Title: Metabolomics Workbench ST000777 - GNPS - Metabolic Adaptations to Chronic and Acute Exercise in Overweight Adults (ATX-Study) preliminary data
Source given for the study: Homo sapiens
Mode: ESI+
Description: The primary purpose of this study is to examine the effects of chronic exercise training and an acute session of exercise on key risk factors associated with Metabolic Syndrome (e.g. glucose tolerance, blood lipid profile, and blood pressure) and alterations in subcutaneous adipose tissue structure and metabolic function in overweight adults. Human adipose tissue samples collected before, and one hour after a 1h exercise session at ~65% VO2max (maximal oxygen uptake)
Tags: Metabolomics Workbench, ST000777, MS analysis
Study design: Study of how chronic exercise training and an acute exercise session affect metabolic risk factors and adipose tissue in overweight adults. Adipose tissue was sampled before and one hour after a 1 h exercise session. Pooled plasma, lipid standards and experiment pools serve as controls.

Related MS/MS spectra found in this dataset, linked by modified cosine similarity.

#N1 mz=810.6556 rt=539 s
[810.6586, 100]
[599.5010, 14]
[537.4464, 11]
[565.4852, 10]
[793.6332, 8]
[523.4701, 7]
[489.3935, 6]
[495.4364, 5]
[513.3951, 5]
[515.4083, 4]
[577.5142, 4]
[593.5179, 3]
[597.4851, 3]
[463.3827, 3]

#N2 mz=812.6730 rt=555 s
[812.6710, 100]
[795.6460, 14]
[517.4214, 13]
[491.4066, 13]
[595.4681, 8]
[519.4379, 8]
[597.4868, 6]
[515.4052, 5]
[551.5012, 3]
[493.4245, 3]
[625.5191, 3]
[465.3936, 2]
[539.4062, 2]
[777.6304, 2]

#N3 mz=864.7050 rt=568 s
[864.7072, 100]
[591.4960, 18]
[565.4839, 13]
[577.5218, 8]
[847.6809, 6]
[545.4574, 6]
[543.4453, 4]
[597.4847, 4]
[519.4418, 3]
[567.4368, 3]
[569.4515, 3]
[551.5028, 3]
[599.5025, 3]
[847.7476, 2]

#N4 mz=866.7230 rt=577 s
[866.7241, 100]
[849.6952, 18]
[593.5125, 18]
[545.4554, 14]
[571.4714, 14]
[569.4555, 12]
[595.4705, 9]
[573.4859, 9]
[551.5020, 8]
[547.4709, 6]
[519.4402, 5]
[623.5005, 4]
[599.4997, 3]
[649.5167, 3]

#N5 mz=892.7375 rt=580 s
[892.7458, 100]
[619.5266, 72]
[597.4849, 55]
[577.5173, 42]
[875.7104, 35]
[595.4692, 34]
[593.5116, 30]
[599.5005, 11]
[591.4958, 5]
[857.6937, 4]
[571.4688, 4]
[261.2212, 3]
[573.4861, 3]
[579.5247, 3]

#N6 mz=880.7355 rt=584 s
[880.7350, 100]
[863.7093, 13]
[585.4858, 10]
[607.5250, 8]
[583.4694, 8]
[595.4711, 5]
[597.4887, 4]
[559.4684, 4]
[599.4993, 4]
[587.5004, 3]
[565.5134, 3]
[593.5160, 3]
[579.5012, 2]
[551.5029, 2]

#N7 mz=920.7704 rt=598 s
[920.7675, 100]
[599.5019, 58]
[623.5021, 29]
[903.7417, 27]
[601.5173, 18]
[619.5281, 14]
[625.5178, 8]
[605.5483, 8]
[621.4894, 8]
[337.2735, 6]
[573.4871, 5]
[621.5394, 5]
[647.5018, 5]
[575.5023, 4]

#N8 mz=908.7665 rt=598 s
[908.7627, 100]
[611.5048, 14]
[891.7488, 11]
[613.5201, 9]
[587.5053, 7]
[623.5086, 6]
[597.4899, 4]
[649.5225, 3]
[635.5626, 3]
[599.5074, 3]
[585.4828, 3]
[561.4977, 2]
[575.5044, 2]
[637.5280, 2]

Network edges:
N4 to N7: +54.0474, +C4H6
N5 to N7: +28.0329, +C2H4
N4 to N6: +14.0125, +CH2
N2 to N4: +54.0500, +C4H6
N1 to N4: +56.0674, +C4H8
N3 to N5: +28.0325, +C2H4
N6 to N8: +28.0309, +C2H4

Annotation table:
N7: Peaks explained: 903.7417 C59H99O6+, 623.5021 C41H67O4+, 601.5173 C39H69O4+, 599.5019 C39H67O4+. triacylglycerol; TG 56:8; C59H98O6; [M+NH4]+.
N4: Lipid: TG 52:7 (C55H92O6, [M+NH4]+).
N5: Lipid: TG 54:8 (C57H94O6, [M+NH4]+).
N6: Main product ions: 863.7093 C56H95O6+, 595.4711 C39H63O4+, 585.4858 C38H65O4+, 583.4694 C38H63O4+. triacylglycerol; TG 53:7; C56H94O6; [M+NH4]+. Only the total of carbons and double bonds is known.
N2: [M+NH4]+ of TG 48:6, C51H86O6 (rule-based lipid annotation).
N1: Composition C51H88NO6+; not identified further. Likely class: Glycerolipids.
N3: Fragment formulas: 847.6809 C55H91O6+, 591.4960 C37H67O5+, 565.4839 C35H65O5+. Composition C55H94NO6+; not identified further. Likely class: Glycerolipids.
N8: Formula only (level 4): ion C58H102NO6+; adduct uncertain.
